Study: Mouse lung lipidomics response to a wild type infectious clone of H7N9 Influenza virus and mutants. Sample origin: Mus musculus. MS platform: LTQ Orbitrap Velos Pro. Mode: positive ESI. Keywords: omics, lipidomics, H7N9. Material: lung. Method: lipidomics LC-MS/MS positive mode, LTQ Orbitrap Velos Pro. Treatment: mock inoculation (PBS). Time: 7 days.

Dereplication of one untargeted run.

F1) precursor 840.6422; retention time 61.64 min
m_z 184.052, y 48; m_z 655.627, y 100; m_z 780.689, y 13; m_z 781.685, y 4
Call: Unknown.

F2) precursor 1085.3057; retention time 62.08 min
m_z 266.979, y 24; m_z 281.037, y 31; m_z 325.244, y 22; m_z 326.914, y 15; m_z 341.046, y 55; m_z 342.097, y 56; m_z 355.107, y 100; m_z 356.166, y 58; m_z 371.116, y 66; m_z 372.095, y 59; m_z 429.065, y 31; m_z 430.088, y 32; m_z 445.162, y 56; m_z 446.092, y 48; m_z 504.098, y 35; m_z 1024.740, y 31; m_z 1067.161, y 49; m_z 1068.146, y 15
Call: Unknown.

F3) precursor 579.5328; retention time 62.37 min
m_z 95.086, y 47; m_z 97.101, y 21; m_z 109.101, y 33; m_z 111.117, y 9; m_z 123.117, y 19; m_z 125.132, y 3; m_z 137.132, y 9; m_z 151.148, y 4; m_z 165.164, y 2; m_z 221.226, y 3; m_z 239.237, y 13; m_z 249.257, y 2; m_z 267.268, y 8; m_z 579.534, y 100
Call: The ion is C37H71O4+.
Assigned peaks: 579.534 = C37H71O4+ (precursor); 267.268 = C18H35O+; 249.257 = C18H33+; 239.237 = C16H31O+; 221.226 = C16H29+; 165.164 = C12H21+; 151.148 = C11H19+; 137.132 = C10H17+; 125.132 = C9H17+; 123.117 = C9H15+; 111.117 = C8H15+; 109.101 = C8H13+; 97.101 = C7H13+; 95.086 = C7H11+

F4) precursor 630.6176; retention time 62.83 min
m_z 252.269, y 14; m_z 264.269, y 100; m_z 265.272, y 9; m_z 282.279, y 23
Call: [M+H-H2O]+ of Cer 18:1;O2/24:1, C42H81NO3 (rule-based lipid annotation).
Assigned peaks: 282.279 = C18H36NO+; 264.269 = C18H34N+; 252.269 = C17H34N+

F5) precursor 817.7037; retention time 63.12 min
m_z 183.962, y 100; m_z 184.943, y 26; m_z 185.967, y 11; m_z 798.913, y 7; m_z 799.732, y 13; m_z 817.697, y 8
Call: Not annotated.

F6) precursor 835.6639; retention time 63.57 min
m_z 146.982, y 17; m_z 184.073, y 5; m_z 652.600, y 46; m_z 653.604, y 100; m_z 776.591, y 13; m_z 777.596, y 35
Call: Lipid SM 42:2;O2 (C47H93N2O6P, [M+Na]+); chains and positions are not fixed.
Assigned peaks: 776.591 = C44H84NNaO6P+ loss of C3H9N; 146.982 = C2H5NaO4P+

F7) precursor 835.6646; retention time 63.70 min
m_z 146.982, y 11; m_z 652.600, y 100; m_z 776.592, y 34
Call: Lipid SM 42:2;O2 (C47H93N2O6P, [M+Na]+); chains and positions are not fixed.
Assigned peaks: 776.592 = C44H84NNaO6P+ loss of C3H9N; 146.982 = C2H5NaO4P+

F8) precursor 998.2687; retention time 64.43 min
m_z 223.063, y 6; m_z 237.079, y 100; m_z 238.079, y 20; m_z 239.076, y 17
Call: Unknown.

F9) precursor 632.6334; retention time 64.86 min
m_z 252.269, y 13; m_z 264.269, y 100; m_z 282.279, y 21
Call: ceramide; Cer 18:1;O2/24:0; C42H83NO3; [M+H-H2O]+.
Assigned peaks: 282.279 = C18H36NO+; 264.269 = C18H34N+; 252.269 = C17H34N+

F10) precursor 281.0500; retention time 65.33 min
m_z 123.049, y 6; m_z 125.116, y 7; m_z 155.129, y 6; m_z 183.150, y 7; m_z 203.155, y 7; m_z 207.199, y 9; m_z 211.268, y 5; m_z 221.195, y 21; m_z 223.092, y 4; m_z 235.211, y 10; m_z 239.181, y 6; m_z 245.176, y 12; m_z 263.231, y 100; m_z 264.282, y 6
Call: No confident match or formula.

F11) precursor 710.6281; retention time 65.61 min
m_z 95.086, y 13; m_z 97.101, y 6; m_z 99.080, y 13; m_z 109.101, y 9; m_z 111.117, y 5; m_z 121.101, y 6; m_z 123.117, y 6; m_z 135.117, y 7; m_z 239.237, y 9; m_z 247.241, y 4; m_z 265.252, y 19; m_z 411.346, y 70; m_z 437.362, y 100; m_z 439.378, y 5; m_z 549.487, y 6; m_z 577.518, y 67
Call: Level 3: TG 40:1 | C43H80O6 | [M+NH4]+. Sum composition; the individual chains are not resolved.
Assigned peaks: 577.518 = C37H69O4+; 549.487 = C35H65O4+; 439.378 = C27H51O4+; 437.362 = C27H49O4+; 411.346 = C25H47O4+; 265.252 = C18H33O+; 247.241 = C18H31+; 239.237 = C16H31O+; 135.117 = C10H15+; 123.117 = C9H15+; 121.101 = C9H13+; 111.117 = C8H15+; 109.101 = C8H13+; 99.080 = C6H11O+; 97.101 = C7H13+; 95.086 = C7H11+

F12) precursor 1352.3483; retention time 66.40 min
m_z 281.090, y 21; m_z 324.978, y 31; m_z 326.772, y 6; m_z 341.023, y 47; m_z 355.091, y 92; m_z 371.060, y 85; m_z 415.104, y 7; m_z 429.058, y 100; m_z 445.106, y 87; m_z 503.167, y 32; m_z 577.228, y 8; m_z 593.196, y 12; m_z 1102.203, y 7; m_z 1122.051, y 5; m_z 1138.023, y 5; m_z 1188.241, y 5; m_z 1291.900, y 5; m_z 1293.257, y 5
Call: Unassigned.

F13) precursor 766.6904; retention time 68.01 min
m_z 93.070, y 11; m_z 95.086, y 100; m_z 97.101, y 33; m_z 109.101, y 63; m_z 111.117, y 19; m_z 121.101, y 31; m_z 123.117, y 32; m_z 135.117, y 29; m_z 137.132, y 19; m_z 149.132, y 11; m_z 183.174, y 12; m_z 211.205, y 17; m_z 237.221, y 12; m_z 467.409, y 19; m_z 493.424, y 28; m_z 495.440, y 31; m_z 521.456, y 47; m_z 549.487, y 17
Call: Level 3: TG 44:1 | C47H88O6 | [M+NH4]+.
Assigned peaks: 549.487 = C35H65O4+; 521.456 = C33H61O4+; 495.440 = C31H59O4+; 493.424 = C31H57O4+; 467.409 = C29H55O4+; 237.221 = C16H29O+; 211.205 = C14H27O+; 183.174 = C12H23O+; 149.132 = C11H17+; 137.132 = C10H17+; 135.117 = C10H15+; 123.117 = C9H15+; 121.101 = C9H13+; 111.117 = C8H15+; 109.101 = C8H13+; 97.101 = C7H13+; 95.086 = C7H11+; 93.070 = C7H9+

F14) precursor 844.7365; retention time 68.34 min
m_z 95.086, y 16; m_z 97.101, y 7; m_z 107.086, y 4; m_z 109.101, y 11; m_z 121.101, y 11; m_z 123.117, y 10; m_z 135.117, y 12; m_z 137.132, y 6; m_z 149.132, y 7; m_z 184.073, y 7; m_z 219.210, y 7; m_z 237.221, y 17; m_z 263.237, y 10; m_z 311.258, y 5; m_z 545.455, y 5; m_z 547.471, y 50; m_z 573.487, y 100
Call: [M+NH4]+ of TG 50:4, C53H94O6 (rule-based lipid annotation).
Assigned peaks: 573.487 = C37H65O4+; 547.471 = C35H63O4+; 545.455 = C35H61O4+; 311.258 = C19H35O3+; 263.237 = C18H31O+; 237.221 = C16H29O+; 219.210 = C16H27+; 149.132 = C11H17+; 137.132 = C10H17+; 135.117 = C10H15+; 123.117 = C9H15+; 121.101 = C9H13+; 109.101 = C8H13+; 107.086 = C8H11+; 97.101 = C7H13+; 95.086 = C7H11+

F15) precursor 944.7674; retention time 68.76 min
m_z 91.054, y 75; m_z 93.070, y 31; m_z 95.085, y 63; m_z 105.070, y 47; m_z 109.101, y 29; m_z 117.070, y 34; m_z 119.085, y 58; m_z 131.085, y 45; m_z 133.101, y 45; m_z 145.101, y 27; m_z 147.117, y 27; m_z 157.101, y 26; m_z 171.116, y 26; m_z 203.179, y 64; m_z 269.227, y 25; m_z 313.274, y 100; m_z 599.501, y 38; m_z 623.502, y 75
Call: The ion is C61H102NO6+. Likely class: Glycerolipids.
Assigned peaks: 623.502 = C41H67O4+; 599.501 = C39H67O4+; 313.274 = C19H37O3+; 269.227 = C20H29+; 203.179 = C15H23+; 171.116 = C13H15+; 157.101 = C12H13+; 147.117 = C11H15+; 145.101 = C11H13+; 133.101 = C10H13+; 131.085 = C10H11+; 119.085 = C9H11+; 117.070 = C9H9+; 109.101 = C8H13+; 105.070 = C8H9+; 95.085 = C7H11+; 93.070 = C7H9+; 91.054 = C7H7+

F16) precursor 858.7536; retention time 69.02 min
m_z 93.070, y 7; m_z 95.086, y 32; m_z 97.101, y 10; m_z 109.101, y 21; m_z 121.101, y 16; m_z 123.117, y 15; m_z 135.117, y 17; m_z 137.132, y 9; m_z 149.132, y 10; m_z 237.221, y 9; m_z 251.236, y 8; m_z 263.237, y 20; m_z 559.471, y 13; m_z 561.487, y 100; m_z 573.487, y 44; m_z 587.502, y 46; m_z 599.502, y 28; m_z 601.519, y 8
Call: [M+NH4]+ of TG 51:4, C54H96O6 (rule-based lipid annotation).
Assigned peaks: 601.519 = C39H69O4+; 599.502 = C39H67O4+; 587.502 = C38H67O4+; 573.487 = C37H65O4+; 561.487 = C36H65O4+; 559.471 = C36H63O4+; 263.237 = C18H31O+; 251.236 = C17H31O+; 237.221 = C16H29O+; 149.132 = C11H17+; 137.132 = C10H17+; 135.117 = C10H15+; 123.117 = C9H15+; 121.101 = C9H13+; 109.101 = C8H13+; 97.101 = C7H13+; 95.086 = C7H11+; 93.070 = C7H9+

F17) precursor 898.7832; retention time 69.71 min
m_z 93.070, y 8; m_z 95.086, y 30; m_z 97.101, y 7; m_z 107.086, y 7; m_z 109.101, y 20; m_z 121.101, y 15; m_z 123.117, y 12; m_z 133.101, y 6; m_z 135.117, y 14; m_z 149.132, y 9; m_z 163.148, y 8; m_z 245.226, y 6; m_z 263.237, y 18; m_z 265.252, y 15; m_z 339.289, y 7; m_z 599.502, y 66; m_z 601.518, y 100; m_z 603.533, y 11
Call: [M+NH4]+ of TG 54:5, C57H100O6 (rule-based lipid annotation).
Assigned peaks: 603.533 = C39H71O4+; 601.518 = C39H69O4+; 599.502 = C39H67O4+; 339.289 = C21H39O3+; 265.252 = C18H33O+; 263.237 = C18H31O+; 245.226 = C18H29+; 163.148 = C12H19+; 149.132 = C11H17+; 135.117 = C10H15+; 133.101 = C10H13+; 123.117 = C9H15+; 121.101 = C9H13+; 109.101 = C8H13+; 107.086 = C8H11+; 97.101 = C7H13+; 95.086 = C7H11+; 93.070 = C7H9+

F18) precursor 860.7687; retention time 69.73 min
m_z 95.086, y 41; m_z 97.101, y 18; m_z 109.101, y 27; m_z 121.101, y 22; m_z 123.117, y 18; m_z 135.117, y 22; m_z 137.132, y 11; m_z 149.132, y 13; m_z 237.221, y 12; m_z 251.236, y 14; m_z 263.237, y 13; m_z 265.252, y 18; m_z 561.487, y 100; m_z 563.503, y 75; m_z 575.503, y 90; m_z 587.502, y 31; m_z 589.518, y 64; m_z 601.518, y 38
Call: Level 3: TG 51:3 | C54H98O6 | [M+NH4]+.
Assigned peaks: 601.518 = C39H69O4+; 589.518 = C38H69O4+; 587.502 = C38H67O4+; 575.503 = C37H67O4+; 563.503 = C36H67O4+; 561.487 = C36H65O4+; 265.252 = C18H33O+; 263.237 = C18H31O+; 251.236 = C17H31O+; 237.221 = C16H29O+; 149.132 = C11H17+; 137.132 = C10H17+; 135.117 = C10H15+; 123.117 = C9H15+; 121.101 = C9H13+; 109.101 = C8H13+; 97.101 = C7H13+; 95.086 = C7H11+

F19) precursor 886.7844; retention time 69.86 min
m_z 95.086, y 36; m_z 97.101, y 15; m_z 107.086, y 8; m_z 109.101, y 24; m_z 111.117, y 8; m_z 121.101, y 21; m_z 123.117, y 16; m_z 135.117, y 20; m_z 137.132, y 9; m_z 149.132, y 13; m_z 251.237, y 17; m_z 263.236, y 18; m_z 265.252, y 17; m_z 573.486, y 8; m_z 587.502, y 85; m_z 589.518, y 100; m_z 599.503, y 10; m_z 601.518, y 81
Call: Level 3: TG 53:4 | C56H100O6 | [M+NH4]+.
Assigned peaks: 601.518 = C39H69O4+; 599.503 = C39H67O4+; 589.518 = C38H69O4+; 587.502 = C38H67O4+; 573.486 = C37H65O4+; 265.252 = C18H33O+; 263.236 = C18H31O+; 251.237 = C17H31O+; 149.132 = C11H17+; 137.132 = C10H17+; 135.117 = C10H15+; 123.117 = C9H15+; 121.101 = C9H13+; 111.117 = C8H15+; 109.101 = C8H13+; 107.086 = C8H11+; 97.101 = C7H13+; 95.086 = C7H11+

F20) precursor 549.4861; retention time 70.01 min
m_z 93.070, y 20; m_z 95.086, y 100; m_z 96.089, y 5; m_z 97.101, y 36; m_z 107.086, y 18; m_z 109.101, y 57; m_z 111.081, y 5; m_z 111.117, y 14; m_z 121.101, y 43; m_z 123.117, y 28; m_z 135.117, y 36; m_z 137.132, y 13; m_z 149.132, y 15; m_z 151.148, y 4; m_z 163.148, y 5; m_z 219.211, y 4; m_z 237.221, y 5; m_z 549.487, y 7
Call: The ion is C35H65O4+.
Assigned peaks: 549.487 = C35H65O4+ (precursor); 237.221 = C16H29O+; 219.211 = C16H27+; 163.148 = C12H19+; 151.148 = C11H19+; 149.132 = C11H17+; 137.132 = C10H17+; 135.117 = C10H15+; 123.117 = C9H15+; 121.101 = C9H13+; 111.117 = C8H15+; 111.081 = C7H11O+; 109.101 = C8H13+; 107.086 = C8H11+; 97.101 = C7H13+; 95.086 = C7H11+; 93.070 = C7H9+

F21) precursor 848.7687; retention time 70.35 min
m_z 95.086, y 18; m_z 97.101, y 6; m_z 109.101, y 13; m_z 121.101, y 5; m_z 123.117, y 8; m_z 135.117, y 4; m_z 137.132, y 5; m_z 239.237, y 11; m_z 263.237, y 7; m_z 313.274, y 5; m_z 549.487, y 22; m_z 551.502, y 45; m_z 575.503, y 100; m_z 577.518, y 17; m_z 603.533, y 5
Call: Level 3: TG 50:2 | C53H98O6 | [M+NH4]+.
Assigned peaks: 603.533 = C39H71O4+; 577.518 = C37H69O4+; 575.503 = C37H67O4+; 551.502 = C35H67O4+; 549.487 = C35H65O4+; 313.274 = C19H37O3+; 263.237 = C18H31O+; 239.237 = C16H31O+; 137.132 = C10H17+; 135.117 = C10H15+; 123.117 = C9H15+; 121.101 = C9H13+; 109.101 = C8H13+; 97.101 = C7H13+; 95.086 = C7H11+

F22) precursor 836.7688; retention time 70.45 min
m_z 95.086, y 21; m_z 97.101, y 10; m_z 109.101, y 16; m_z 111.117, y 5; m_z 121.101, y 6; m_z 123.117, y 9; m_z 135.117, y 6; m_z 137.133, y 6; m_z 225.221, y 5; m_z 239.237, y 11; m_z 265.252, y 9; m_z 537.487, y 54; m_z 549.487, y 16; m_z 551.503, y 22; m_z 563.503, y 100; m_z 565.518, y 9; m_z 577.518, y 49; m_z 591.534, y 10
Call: Level 3: TG 49:1 | C52H98O6 | [M+NH4]+.
Assigned peaks: 591.534 = C38H71O4+; 577.518 = C37H69O4+; 565.518 = C36H69O4+; 563.503 = C36H67O4+; 551.503 = C35H67O4+; 549.487 = C35H65O4+; 537.487 = C34H65O4+; 265.252 = C18H33O+; 239.237 = C16H31O+; 225.221 = C15H29O+; 137.133 = C10H17+; 135.117 = C10H15+; 123.117 = C9H15+; 121.101 = C9H13+; 111.117 = C8H15+; 109.101 = C8H13+; 97.101 = C7H13+; 95.086 = C7H11+

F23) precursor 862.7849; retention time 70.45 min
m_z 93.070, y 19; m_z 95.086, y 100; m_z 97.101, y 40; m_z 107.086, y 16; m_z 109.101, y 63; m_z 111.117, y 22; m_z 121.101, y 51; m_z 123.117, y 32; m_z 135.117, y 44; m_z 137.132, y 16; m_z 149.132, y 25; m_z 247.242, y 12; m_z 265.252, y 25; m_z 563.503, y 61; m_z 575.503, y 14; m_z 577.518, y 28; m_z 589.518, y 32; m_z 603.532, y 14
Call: triacylglycerol; TG 51:2; C54H100O6; [M+NH4]+.
Assigned peaks: 603.532 = C39H71O4+; 589.518 = C38H69O4+; 577.518 = C37H69O4+; 575.503 = C37H67O4+; 563.503 = C36H67O4+; 265.252 = C18H33O+; 247.242 = C18H31+; 149.132 = C11H17+; 137.132 = C10H17+; 135.117 = C10H15+; 123.117 = C9H15+; 121.101 = C9H13+; 111.117 = C8H15+; 109.101 = C8H13+; 107.086 = C8H11+; 97.101 = C7H13+; 95.086 = C7H11+; 93.070 = C7H9+

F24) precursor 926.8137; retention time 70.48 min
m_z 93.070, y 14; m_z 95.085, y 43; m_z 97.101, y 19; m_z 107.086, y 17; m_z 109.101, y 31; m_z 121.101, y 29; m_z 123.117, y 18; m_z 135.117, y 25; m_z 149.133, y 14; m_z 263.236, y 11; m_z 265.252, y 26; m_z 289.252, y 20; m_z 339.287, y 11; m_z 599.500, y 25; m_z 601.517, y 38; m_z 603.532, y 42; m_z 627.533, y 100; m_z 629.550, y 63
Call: triacylglycerol; TG 56:5; C59H104O6; [M+NH4]+.
Assigned peaks: 629.550 = C41H73O4+; 627.533 = C41H71O4+; 603.532 = C39H71O4+; 601.517 = C39H69O4+; 289.252 = C20H33O+; 265.252 = C18H33O+; 263.236 = C18H31O+; 149.133 = C11H17+; 135.117 = C10H15+; 123.117 = C9H15+; 121.101 = C9H13+; 109.101 = C8H13+; 107.086 = C8H11+; 97.101 = C7H13+; 95.085 = C7H11+; 93.070 = C7H9+

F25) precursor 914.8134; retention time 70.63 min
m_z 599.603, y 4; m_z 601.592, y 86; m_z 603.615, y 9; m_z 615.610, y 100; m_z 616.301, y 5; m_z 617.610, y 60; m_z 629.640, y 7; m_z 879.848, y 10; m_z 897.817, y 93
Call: The ion is C58H108NO6+. Likely class: Glycerolipids.
Assigned peaks: 897.817 = C58H107NO5+•; 615.610 = C42H79O2+; 601.592 = C41H77O2+

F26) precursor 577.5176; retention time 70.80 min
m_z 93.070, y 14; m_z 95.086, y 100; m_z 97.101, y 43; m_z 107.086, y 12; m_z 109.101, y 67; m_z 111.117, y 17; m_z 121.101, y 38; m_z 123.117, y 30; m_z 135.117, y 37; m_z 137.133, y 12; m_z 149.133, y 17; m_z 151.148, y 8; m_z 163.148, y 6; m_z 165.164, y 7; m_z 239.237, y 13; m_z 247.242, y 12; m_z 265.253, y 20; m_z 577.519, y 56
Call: The ion is C37H69O4+.
Assigned peaks: 577.519 = C37H69O4+ (precursor); 265.253 = C18H33O+; 247.242 = C18H31+; 239.237 = C16H31O+; 165.164 = C12H21+; 163.148 = C12H19+; 151.148 = C11H19+; 149.133 = C11H17+; 137.133 = C10H17+; 135.117 = C10H15+; 123.117 = C9H15+; 121.101 = C9H13+; 111.117 = C8H15+; 109.101 = C8H13+; 107.086 = C8H11+; 97.101 = C7H13+; 95.086 = C7H11+; 93.070 = C7H9+

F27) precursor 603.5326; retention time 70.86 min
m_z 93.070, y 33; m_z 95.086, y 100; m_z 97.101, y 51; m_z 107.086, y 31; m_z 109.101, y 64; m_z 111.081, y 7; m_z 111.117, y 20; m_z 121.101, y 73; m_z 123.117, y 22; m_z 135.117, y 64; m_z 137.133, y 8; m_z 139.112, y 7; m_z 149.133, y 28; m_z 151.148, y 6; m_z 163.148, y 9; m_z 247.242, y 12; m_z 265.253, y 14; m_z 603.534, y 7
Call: Likely formula C39H72O5 ([M+H-H2O]+, ion C39H71O4+).
Assigned peaks: 603.534 = C39H71O4+ (precursor); 265.253 = C18H33O+; 247.242 = C18H31+; 163.148 = C12H19+; 151.148 = C11H19+; 149.133 = C11H17+; 139.112 = C9H15O+; 137.133 = C10H17+; 135.117 = C10H15+; 123.117 = C9H15+; 121.101 = C9H13+; 111.117 = C8H15+; 111.081 = C7H11O+; 109.101 = C8H13+; 107.086 = C8H11+; 97.101 = C7H13+; 95.086 = C7H11+; 93.070 = C7H9+

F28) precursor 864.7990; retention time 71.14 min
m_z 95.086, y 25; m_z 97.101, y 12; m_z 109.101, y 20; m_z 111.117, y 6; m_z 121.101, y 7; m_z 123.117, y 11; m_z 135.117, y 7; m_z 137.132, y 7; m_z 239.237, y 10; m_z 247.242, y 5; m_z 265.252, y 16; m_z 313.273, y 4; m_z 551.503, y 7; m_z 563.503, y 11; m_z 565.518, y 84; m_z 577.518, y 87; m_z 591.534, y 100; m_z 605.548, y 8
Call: Lipid: TG 51:1 (C54H102O6, [M+NH4]+).
Assigned peaks: 605.548 = C39H73O4+; 591.534 = C38H71O4+; 577.518 = C37H69O4+; 565.518 = C36H69O4+; 563.503 = C36H67O4+; 551.503 = C35H67O4+; 313.273 = C19H37O3+; 265.252 = C18H33O+; 247.242 = C18H31+; 239.237 = C16H31O+; 137.132 = C10H17+; 135.117 = C10H15+; 123.117 = C9H15+; 121.101 = C9H13+; 111.117 = C8H15+; 109.101 = C8H13+; 97.101 = C7H13+; 95.086 = C7H11+

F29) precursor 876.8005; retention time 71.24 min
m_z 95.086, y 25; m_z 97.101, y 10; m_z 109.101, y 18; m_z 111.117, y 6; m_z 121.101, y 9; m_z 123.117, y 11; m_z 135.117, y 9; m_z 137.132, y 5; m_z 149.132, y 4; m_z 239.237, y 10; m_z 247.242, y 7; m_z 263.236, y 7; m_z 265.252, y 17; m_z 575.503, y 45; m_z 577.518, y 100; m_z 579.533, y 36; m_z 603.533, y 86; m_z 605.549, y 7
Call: Lipid: TG 52:2 (C55H102O6, [M+NH4]+).
Assigned peaks: 605.549 = C39H73O4+; 603.533 = C39H71O4+; 579.533 = C37H71O4+; 577.518 = C37H69O4+; 575.503 = C37H67O4+; 265.252 = C18H33O+; 263.236 = C18H31O+; 247.242 = C18H31+; 239.237 = C16H31O+; 149.132 = C11H17+; 137.132 = C10H17+; 135.117 = C10H15+; 123.117 = C9H15+; 121.101 = C9H13+; 111.117 = C8H15+; 109.101 = C8H13+; 97.101 = C7H13+; 95.086 = C7H11+
